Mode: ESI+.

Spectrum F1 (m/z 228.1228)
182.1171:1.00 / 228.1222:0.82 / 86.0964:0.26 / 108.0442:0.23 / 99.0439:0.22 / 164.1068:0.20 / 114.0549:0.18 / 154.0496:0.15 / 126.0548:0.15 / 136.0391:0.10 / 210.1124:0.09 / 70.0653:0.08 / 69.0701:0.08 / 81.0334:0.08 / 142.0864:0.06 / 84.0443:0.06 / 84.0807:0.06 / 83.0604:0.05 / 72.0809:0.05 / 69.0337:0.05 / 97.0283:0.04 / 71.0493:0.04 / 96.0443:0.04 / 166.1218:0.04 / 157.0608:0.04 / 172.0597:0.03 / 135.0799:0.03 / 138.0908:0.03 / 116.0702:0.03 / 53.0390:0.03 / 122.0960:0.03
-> Ion formula C11H18NO4+; adduct and structure open. Likely class: Carboxylic acids and derivatives. Eluted at 24 s.

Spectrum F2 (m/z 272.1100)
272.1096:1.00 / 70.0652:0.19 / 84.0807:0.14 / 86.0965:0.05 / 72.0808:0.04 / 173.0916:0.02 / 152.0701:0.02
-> Ion formula C10H19NNaO6+; adduct and structure open. This ion alone may not settle the call. Eluted at 25 s.

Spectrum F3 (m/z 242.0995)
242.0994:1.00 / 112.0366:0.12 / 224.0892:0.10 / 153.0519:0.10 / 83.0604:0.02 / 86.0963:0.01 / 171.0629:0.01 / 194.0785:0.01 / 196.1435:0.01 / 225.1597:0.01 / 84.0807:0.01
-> pantothenic acid, C9H17NO5, [M+Na]+, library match (level 2). SMILES CC(C)(CO)C(O)C(=O)NCCC(=O)O. Eluted at 32 s.

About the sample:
Source: Rattus norvegicus
Acquired on: Q Exactive
This injection: extract: 50% MeOH; material: cecum; method: C18 reverse phase, positive mode, Q Exactive; setting: site NY
Project: CMI - SEED - Cecum Metabolomics
Tags: rat, cecum, SEED, CMI
